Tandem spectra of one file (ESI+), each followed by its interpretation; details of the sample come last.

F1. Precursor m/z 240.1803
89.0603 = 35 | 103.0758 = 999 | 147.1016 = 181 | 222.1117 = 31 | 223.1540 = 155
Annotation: C10H22O5, seen as [M+NH4]+; assigned to Tetraglyme, COCCOCCOCCOCCOC. Likely class: Organooxygen compounds. Estimated probability 0.97. RT = 3.7 min.
Ranked candidates for C10H22O5 [M+NH4]+: Tetraglyme, COCCOCCOCCOCCOC 97%; not listed 3%
Annotated peaks: 103.0758 C5H11O2+; 147.1016 C7H15O3+ loss of C3H11NO2; 223.1540 C10H23O5+ loss of NH3

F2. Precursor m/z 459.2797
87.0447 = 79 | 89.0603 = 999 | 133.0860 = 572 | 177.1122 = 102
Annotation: The ion is C20H43O11+. Likely class: Organooxygen compounds. Estimated probability 0.99. RT = 3.8 min.
Annotated peaks: 87.0447 C4H7O2+; 89.0603 C4H9O2+; 177.1122 C8H17O4+

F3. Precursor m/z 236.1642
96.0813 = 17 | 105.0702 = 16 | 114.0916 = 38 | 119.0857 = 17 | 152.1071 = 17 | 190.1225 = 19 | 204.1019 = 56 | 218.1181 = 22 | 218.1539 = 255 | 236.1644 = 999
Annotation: The ion is C14H22NO2+. Estimated probability 1.00. RT = 3.9 min.
Annotated peaks: 96.0813 C6H10N+; 105.0702 C8H9+; 114.0916 C6H12NO+; 119.0857 C9H11+; 152.1071 C9H14NO+ loss of C5H8O; 190.1225 C12H16NO+ loss of C2H6O; 218.1539 C14H20NO+ loss of H2O; 236.1644 precursor

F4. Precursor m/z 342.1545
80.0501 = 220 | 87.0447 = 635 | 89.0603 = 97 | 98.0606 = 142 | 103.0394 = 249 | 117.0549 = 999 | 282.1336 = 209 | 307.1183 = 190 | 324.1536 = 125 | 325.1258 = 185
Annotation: The ion is C16H24NO7+. Estimated probability 1.00. RT = 3.9 min.
Annotated peaks: 80.0501 C5H6N+; 87.0447 C4H7O2+; 89.0603 C4H9O2+; 98.0606 C5H8NO+; 103.0394 C4H7O3+; 117.0549 C5H9O3+; 282.1336 C14H20NO5+ loss of C2H4O2; 307.1183 C16H19O6+ loss of H2O + NH3

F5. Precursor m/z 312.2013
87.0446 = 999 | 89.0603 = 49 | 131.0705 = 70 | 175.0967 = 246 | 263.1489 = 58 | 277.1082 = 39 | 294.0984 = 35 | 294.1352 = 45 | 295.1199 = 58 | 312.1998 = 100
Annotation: C13H30NO7+; most likely C13H26O7 as [M+NH4]+. No structure assigned. Likely class: Organooxygen compounds. Estimated probability 0.95. RT = 4.0 min.
Ranked candidates for C13H26O7 [M+NH4]+: COCCOCCOCCOCCOCCOC(C)=O 18%; 2-methoxy-1,4,7,10,13,16-hexaoxacyclooctadecane, COC1COCCOCCOCCOCCOCCO1 7%; COCCOCCOCCOCCOCCOCC=O 3%; not listed 72%
Annotated peaks: 87.0446 C4H7O2+; 89.0603 C4H9O2+; 131.0705 C6H11O3+; 263.1489 C12H23O6+ loss of CH7NO; 312.1998 precursor

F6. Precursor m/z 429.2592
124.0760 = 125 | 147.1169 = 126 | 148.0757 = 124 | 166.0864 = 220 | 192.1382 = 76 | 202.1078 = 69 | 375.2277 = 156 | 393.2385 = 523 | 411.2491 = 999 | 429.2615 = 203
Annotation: C21H37N2O7+; most likely C21H36N2O7 as [M+H]+. No structure assigned. Estimated probability 0.98. RT = 4.1 min.
Annotated peaks: 124.0760 C7H10NO+; 147.1169 C11H15+; 148.0757 C9H10NO+; 166.0864 C9H12NO2+; 192.1382 C12H18NO+; 202.1078 C9H16NO4+; 393.2385 C21H33N2O5+ loss of 2 H2O; 411.2491 C21H35N2O6+ loss of H2O; 429.2615 precursor

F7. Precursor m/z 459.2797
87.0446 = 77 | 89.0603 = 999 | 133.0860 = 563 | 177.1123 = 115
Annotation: The ion is C20H43O11+. Likely class: Organooxygen compounds. Estimated probability 0.99. RT = 4.2 min.
Annotated peaks: 87.0446 C4H7O2+; 89.0603 C4H9O2+; 177.1123 C8H17O4+

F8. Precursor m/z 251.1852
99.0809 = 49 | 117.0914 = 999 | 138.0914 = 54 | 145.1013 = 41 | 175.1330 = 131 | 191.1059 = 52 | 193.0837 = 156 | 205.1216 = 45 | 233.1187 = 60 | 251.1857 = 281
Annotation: C12H27O5+; most likely C12H26O5 as [M+H]+. No structure assigned. Estimated probability 0.99. RT = 4.5 min.
Ranked candidates for C12H26O5 [M+H]+: Tetrapropylene glycol, CC(O)COC(C)COC(C)COC(C)CO 16%; 3-[3-[3-(3-hydroxypropoxy)propoxy]propoxy]propan-1-ol, OCCCOCCCOCCCOCCCO 7%; CC(O)COC(C)COCC(C)OCC(C)O 6%; CC(O)COCC(C)OC(C)COCC(C)O 4%; not listed 67%
Annotated peaks: 99.0809 C6H11O+; 117.0914 C6H13O2+; 175.1330 C9H19O3+ loss of C3H8O2; 251.1857 precursor

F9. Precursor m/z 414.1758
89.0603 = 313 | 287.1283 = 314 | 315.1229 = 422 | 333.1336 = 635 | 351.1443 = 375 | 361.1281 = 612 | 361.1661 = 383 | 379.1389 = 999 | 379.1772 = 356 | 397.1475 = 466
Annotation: C19H28NO9+; most likely C19H24O9 as [M+NH4]+. No structure assigned. Estimated probability 0.95. RT = 4.5 min.
Annotated peaks: 89.0603 C4H9O2+; 287.1283 C17H19O4+; 315.1229 C18H19O5+ loss of CH9NO4; 333.1336 C18H21O6+ loss of CH7NO3; 351.1443 C18H23O7+ loss of CH5NO2; 379.1389 C19H23O8+ loss of H2O + NH3

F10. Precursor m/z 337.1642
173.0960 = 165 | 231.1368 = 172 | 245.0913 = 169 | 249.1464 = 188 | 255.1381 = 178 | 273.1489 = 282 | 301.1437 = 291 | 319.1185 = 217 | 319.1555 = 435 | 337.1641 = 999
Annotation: C18H25O6+; most likely C18H24O6 as [M+H]+. No structure assigned. Estimated probability 0.93. RT = 5.1 min.
Annotated peaks: 173.0960 C12H13O+; 255.1381 C17H19O2+ loss of CH6O4; 273.1489 C17H21O3+ loss of CH2O2 + H2O; 301.1437 C18H21O4+ loss of 2 H2O; 319.1555 C18H23O5+ loss of H2O; 337.1641 precursor

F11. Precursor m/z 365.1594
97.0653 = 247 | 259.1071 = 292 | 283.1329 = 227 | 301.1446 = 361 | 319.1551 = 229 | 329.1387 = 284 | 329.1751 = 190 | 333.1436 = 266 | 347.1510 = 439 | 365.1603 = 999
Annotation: C19H25O7+; most likely C19H24O7 as [M+H]+. No structure assigned. Estimated probability 0.92. RT = 5.1 min.
Annotated peaks: 97.0653 C6H9O+; 283.1329 C18H19O3+ loss of CH6O4; 301.1446 C18H21O4+ loss of CH2O2 + H2O; 319.1551 C18H23O5+ loss of CH2O2; 329.1387 C19H21O5+ loss of 2 H2O; 347.1510 C19H23O6+ loss of H2O; 365.1603 precursor

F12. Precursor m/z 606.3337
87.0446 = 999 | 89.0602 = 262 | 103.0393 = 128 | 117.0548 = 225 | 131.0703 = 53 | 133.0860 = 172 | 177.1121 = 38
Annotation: C25H52NO15+; most likely C25H48O15 as [M+NH4]+. No structure assigned. Estimated probability 0.93. RT = 5.2 min.
Annotated peaks: 87.0446 C4H7O2+; 89.0602 C4H9O2+; 103.0393 C4H7O3+; 117.0548 C5H9O3+; 131.0703 C6H11O3+

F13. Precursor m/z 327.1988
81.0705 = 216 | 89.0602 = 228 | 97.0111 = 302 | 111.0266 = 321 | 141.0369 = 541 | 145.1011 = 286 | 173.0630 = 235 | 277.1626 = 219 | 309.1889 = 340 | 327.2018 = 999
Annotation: The ion is C18H31O3S+. Estimated probability 0.95. RT = 5.2 min.
Annotated peaks: 81.0705 C6H9+; 97.0111 C5H5S+; 111.0266 C6H7S+; 141.0369 C7H9OS+; 173.0630 C8H13O2S+; 277.1626 C17H25OS+ loss of CH6O2; 309.1889 C18H29O2S+ loss of H2O; 327.2018 precursor

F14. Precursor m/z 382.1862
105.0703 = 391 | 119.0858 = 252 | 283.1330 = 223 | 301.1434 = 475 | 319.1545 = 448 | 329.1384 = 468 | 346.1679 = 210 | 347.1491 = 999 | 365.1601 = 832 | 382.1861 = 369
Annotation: C19H28NO7+; most likely C19H24O7 as [M+NH4]+. No structure assigned. Estimated probability 0.96. RT = 5.3 min.
Annotated peaks: 105.0703 C8H9+; 119.0858 C9H11+; 283.1330 C18H19O3+ loss of CH9NO4; 319.1545 C18H23O5+ loss of CH5NO2; 329.1384 C19H21O5+ loss of 2 H2O + NH3; 347.1491 C19H23O6+ loss of H2O + NH3; 365.1601 C19H25O7+ loss of NH3; 382.1861 precursor

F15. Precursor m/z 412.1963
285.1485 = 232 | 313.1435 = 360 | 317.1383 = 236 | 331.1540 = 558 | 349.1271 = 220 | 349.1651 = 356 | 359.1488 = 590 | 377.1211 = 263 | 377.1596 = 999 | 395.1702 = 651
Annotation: C20H30NO8+; most likely C20H26O8 as [M+NH4]+. No structure assigned. Estimated probability 0.96. RT = 5.3 min.
Annotated peaks: 285.1485 C18H21O3+; 349.1651 C19H25O6+ loss of CH5NO2; 377.1596 C20H25O7+ loss of H2O + NH3; 395.1702 C20H27O8+ loss of NH3

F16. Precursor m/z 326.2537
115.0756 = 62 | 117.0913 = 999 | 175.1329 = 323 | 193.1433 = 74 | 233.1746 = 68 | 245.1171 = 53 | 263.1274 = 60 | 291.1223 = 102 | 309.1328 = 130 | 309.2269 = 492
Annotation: C15H36NO6+; most likely C15H32O6 as [M+NH4]+. No structure assigned. Likely class: Organooxygen compounds. Estimated probability 1.00. RT = 5.4 min.
Annotated peaks: 115.0756 C6H11O2+; 117.0913 C6H13O2+; 175.1329 C9H19O3+; 193.1433 C9H21O4+; 233.1746 C12H25O4+ loss of C3H11NO2

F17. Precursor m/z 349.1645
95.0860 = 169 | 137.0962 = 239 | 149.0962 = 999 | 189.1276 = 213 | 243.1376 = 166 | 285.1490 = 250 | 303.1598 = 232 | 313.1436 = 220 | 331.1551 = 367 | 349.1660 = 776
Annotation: The ion is C19H25O6+. Estimated probability 1.00. RT = 5.7 min.
Annotated peaks: 95.0860 C7H11+; 137.0962 C9H13O+; 149.0962 C10H13O+; 189.1276 C13H17O+; 285.1490 C18H21O3+ loss of CH2O2 + H2O; 303.1598 C18H23O4+ loss of CH2O2; 313.1436 C19H21O4+ loss of 2 H2O; 331.1551 C19H23O5+ loss of H2O; 349.1660 precursor

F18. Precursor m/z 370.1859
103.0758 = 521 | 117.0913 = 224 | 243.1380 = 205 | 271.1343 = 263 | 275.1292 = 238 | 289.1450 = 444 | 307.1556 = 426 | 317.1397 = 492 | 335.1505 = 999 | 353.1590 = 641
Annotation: C18H28NO7+; most likely C18H24O7 as [M+NH4]+. No structure assigned. Estimated probability 0.97. RT = 5.7 min.
Annotated peaks: 103.0758 C5H11O2+; 117.0913 C6H13O2+; 243.1380 C16H19O2+; 271.1343 C17H19O3+ loss of CH9NO4; 275.1292 C16H19O4+ loss of C2H9NO3; 289.1450 C17H21O4+ loss of CH7NO3; 307.1556 C17H23O5+ loss of CH5NO2; 317.1397 C18H21O5+ loss of 2 H2O + NH3; 335.1505 C18H23O6+ loss of H2O + NH3

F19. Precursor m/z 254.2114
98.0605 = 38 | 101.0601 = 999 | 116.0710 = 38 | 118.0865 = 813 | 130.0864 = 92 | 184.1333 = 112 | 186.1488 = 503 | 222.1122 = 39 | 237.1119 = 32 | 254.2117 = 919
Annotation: The ion is C15H28NO2+. Estimated probability 1.00. RT = 5.8 min.
Annotated peaks: 101.0601 C5H9O2+; 118.0865 C5H12NO2+; 130.0864 C6H12NO2+; 184.1333 C10H18NO2+ loss of C5H10; 186.1488 C10H20NO2+ loss of C5H8; 254.2117 precursor

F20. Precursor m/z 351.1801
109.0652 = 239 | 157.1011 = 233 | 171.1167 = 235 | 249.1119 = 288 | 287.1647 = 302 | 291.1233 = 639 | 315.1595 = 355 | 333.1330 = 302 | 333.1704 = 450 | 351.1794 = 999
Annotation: C19H27O6+; most likely C19H26O6 as [M+H]+. No structure assigned. Estimated probability 0.90. RT = 6.0 min.
Annotated peaks: 109.0652 C7H9O+; 157.1011 C12H13+; 171.1167 C13H15+; 287.1647 C18H23O3+ loss of CH2O2 + H2O; 291.1233 C16H19O5+ loss of C3H8O; 315.1595 C19H23O4+ loss of 2 H2O; 333.1704 C19H25O5+ loss of H2O; 351.1794 precursor

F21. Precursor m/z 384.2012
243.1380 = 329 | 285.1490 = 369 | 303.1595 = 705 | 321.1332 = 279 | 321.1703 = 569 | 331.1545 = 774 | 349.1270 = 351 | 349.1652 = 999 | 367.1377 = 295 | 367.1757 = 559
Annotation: C19H30NO7+; most likely C19H26O7 as [M+NH4]+. No structure assigned. Estimated probability 0.98. RT = 6.0 min.
Annotated peaks: 243.1380 C16H19O2+; 285.1490 C18H21O3+ loss of CH9NO4; 303.1595 C18H23O4+ loss of CH7NO3; 321.1703 C18H25O5+ loss of CH5NO2; 331.1545 C19H23O5+ loss of 2 H2O + NH3; 349.1652 C19H25O6+ loss of H2O + NH3; 367.1757 C19H27O7+ loss of NH3

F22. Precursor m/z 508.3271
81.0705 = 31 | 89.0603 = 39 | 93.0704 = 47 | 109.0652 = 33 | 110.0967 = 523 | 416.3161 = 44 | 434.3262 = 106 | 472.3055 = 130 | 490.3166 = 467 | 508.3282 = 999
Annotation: The ion is C28H46NO7+. Estimated probability 1.00. RT = 6.3 min.
Annotated peaks: 81.0705 C6H9+; 93.0704 C7H9+; 109.0652 C7H9O+; 110.0967 C7H12N+; 416.3161 C26H42NO3+ loss of C2H4O4; 490.3166 C28H44NO6+ loss of H2O; 508.3282 precursor

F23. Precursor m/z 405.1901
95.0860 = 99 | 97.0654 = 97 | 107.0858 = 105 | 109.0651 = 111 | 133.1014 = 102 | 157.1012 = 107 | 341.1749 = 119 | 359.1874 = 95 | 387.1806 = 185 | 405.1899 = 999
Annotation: C22H29O7+; most likely C22H28O7 as [M+H]+. No structure assigned. Estimated probability 0.73. RT = 6.4 min.
Annotated peaks: 95.0860 C7H11+; 97.0654 C6H9O+; 107.0858 C8H11+; 109.0651 C7H9O+; 157.1012 C12H13+; 341.1749 C21H25O4+ loss of CH2O2 + H2O; 359.1874 C21H27O5+ loss of CH2O2; 387.1806 C22H27O6+ loss of H2O; 405.1899 precursor

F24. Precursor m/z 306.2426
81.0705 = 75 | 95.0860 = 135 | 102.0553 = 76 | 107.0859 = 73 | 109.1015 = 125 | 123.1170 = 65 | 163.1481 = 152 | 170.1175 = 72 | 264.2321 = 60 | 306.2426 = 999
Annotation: The ion is C19H32NO2+. Estimated probability 0.99. RT = 6.5 min.
Annotated peaks: 81.0705 C6H9+; 95.0860 C7H11+; 102.0553 C4H8NO2+; 107.0859 C8H11+; 109.1015 C8H13+; 123.1170 C9H15+; 163.1481 C12H19+; 170.1175 C9H16NO2+; 306.2426 precursor

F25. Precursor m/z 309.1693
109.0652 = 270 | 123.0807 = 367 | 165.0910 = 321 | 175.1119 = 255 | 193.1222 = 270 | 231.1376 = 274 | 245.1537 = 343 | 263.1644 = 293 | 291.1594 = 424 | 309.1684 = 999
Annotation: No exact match. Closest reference: artemisinin, CC1CCC2C(C)C(=O)OC3OC4(C)CCC1C32OO4 ([M+H-H2O]+ 265.1434), shifted by +44.0262 (+C2H4O). (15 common, 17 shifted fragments) That gives C17H25O5+. The link is tentative. RT = 6.6 min.
Annotated peaks: 109.0652 C7H9O+; 165.0910 C10H13O2+; 175.1119 C12H15O+; 193.1222 C12H17O2+; 245.1537 C16H21O2+ loss of CH2O2 + H2O; 263.1644 C16H23O3+ loss of CH2O2; 291.1594 C17H23O4+ loss of H2O; 309.1684 precursor

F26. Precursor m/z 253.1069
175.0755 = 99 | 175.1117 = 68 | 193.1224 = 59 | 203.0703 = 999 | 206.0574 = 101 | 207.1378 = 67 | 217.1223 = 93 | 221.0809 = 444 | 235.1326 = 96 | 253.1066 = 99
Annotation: C13H17O5+; most likely C13H16O5 as [M+H]+. No structure assigned. Estimated probability 0.90. RT = 6.6 min.
Annotated peaks: 175.0755 C11H11O2+ loss of C2H6O3; 175.1117 C12H15O+ loss of CH2O4; 203.0703 C12H11O3+ loss of CH6O2; 206.0574 C11H10O4+•; 221.0809 C12H13O4+ loss of CH4O; 253.1066 precursor

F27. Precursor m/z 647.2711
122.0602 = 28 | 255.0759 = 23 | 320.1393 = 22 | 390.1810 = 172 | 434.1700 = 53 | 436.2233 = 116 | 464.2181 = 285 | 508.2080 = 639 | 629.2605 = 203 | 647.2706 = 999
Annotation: C34H39N4O9+; most likely C34H38N4O9 as [M+H]+. No structure assigned. Likely class: Tetrapyrroles and derivatives. Estimated probability 0.97. RT = 6.7 min.
Annotated peaks: 122.0602 C7H8NO+; 390.1810 C20H26N2O6+•; 436.2233 C25H30N3O4+; 464.2181 C26H30N3O5+; 508.2080 C27H30N3O7+; 647.2706 precursor

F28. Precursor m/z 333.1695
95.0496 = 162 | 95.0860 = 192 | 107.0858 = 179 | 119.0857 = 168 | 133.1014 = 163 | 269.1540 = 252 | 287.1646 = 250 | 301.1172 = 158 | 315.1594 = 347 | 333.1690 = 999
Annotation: The ion is C19H25O5+. Estimated probability 1.00. RT = 6.8 min.
Annotated peaks: 95.0496 C6H7O+; 95.0860 C7H11+; 107.0858 C8H11+; 119.0857 C9H11+; 269.1540 C18H21O2+ loss of CH2O2 + H2O; 287.1646 C18H23O3+ loss of CH2O2; 315.1594 C19H23O4+ loss of H2O; 333.1690 precursor

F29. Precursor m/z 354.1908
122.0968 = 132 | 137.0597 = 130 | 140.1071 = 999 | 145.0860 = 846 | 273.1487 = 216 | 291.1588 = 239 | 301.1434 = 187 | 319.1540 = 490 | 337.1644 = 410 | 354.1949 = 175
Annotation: The ion is C18H28NO6+. Estimated probability 1.00. RT = 6.8 min.
Annotated peaks: 137.0597 C8H9O2+; 273.1487 C17H21O3+ loss of CH7NO3; 354.1949 precursor

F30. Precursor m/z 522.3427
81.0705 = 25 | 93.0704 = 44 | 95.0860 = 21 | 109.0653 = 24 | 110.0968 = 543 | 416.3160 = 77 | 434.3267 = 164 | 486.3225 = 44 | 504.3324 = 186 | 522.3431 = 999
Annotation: The ion is C29H48NO7+. Estimated probability 0.99. RT = 7.0 min.
Annotated peaks: 81.0705 C6H9+; 93.0704 C7H9+; 109.0653 C7H9O+; 110.0968 C7H12N+; 434.3267 C26H44NO4+ loss of C3H4O3; 486.3225 C29H44NO5+ loss of 2 H2O; 504.3324 C29H46NO6+ loss of H2O; 522.3431 precursor

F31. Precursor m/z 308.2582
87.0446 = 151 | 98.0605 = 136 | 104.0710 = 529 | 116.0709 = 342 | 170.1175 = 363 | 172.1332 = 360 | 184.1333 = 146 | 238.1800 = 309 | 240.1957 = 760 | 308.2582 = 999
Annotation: The ion is C19H34NO2+. Estimated probability 1.00. RT = 7.0 min.
Annotated peaks: 87.0446 C4H7O2+; 98.0605 C5H8NO+; 104.0710 C4H10NO2+; 116.0709 C5H10NO2+; 170.1175 C9H16NO2+; 172.1332 C9H18NO2+; 184.1333 C10H18NO2+; 240.1957 C14H26NO2+ loss of C5H8; 308.2582 precursor

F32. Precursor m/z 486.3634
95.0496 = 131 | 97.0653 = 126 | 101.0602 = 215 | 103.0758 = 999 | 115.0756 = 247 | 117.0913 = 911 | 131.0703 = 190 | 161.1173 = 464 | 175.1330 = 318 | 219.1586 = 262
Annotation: C23H52NO9+; most likely C23H48O9 as [M+NH4]+. No structure assigned. Estimated probability 0.96. RT = 7.0 min.
Ranked candidates for C23H48O9 [M+NH4]+: CC(O)COC(C)COC(C)COC(C)COC(C)COC(C)COC(C)COCCO (in silico) 6%; CC(CO)OCC(C)OCC(C)OCC(C)OCC(C)OCC(C)OCC(C)OCCO (in silico) 5%; not listed 89%
Annotated peaks: 95.0496 C6H7O+; 97.0653 C6H9O+; 101.0602 C5H9O2+; 103.0758 C5H11O2+; 115.0756 C6H11O2+; 117.0913 C6H13O2+; 131.0703 C6H11O3+; 161.1173 C8H17O3+; 175.1330 C9H19O3+

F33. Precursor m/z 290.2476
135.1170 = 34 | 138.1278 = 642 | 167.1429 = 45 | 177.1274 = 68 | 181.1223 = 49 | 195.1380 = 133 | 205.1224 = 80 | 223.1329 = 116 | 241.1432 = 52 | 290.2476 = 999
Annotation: The ion is C19H32NO+. Estimated probability 0.90. RT = 7.2 min.
Annotated peaks: 135.1170 C10H15+; 138.1278 C9H16N+; 167.1429 C11H19O+; 177.1274 C12H17O+; 290.2476 precursor

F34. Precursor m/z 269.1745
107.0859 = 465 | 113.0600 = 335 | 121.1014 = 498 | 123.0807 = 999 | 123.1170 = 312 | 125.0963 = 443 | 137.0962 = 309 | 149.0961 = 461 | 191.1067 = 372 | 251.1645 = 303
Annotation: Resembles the [M+H-H2O]+ spectrum of artemisinin (CC1CCC2C(C)C(=O)OC3OC4(C)CCC1C32OO4, m/z 265.1434); the precursor differs by +H4. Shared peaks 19, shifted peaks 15. Ion formula C15H25O4+. The link is tentative. RT = 7.2 min.
Annotated peaks: 107.0859 C8H11+; 123.1170 C9H15+; 125.0963 C8H13O+; 137.0962 C9H13O+; 149.0961 C10H13O+; 191.1067 C12H15O2+ loss of C3H10O2; 251.1645 C15H23O3+ loss of H2O

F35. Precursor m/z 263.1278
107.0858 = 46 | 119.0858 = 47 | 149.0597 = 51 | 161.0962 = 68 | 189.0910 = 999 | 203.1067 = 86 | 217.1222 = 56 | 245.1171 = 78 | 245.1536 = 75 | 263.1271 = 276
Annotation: The ion is C15H19O4+. Estimated probability 1.00. RT = 7.3 min.
Annotated peaks: 107.0858 C8H11+; 119.0858 C9H11+; 149.0597 C9H9O2+; 161.0962 C11H13O+; 189.0910 C12H13O2+ loss of C3H6O2; 203.1067 C13H15O2+ loss of C2H4O2; 217.1222 C14H17O2+ loss of CH2O2; 245.1171 C15H17O3+ loss of H2O; 263.1271 precursor

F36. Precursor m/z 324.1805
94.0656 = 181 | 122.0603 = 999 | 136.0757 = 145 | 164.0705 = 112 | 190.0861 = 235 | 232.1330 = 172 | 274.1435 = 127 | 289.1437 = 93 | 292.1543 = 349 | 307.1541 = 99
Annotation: The ion is C17H26NO5+. Estimated probability 0.99. RT = 7.3 min.
Annotated peaks: 94.0656 C6H8N+; 122.0603 C7H8NO+; 136.0757 C8H10NO+; 164.0705 C9H10NO2+; 190.0861 C11H12NO2+; 232.1330 C14H18NO2+ loss of C3H8O3; 289.1437 C17H21O4+ loss of H2O + NH3; 307.1541 C17H23O5+ loss of NH3

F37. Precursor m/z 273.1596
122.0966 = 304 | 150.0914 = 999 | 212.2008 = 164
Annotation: C16H21N2O2+; most likely C16H20N2O2 as [M+H]+. No structure assigned. Estimated probability 0.87. RT = 7.3 min.
Annotated peaks: 122.0966 C8H12N+; 150.0914 C9H12NO+

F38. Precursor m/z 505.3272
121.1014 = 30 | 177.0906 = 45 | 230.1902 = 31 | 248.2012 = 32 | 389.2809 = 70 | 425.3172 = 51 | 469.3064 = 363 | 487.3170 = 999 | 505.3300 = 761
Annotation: The ion is C28H45N2O6+. Estimated probability 0.97. RT = 7.3 min.
Annotated peaks: 389.2809 C23H37N2O3+; 425.3172 C27H41N2O2+ loss of CH4O4; 469.3064 C28H41N2O4+ loss of 2 H2O; 487.3170 C28H43N2O5+ loss of H2O; 505.3300 precursor

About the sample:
Source given for the study: environmental samples
Acquired on: Q Exactive
Run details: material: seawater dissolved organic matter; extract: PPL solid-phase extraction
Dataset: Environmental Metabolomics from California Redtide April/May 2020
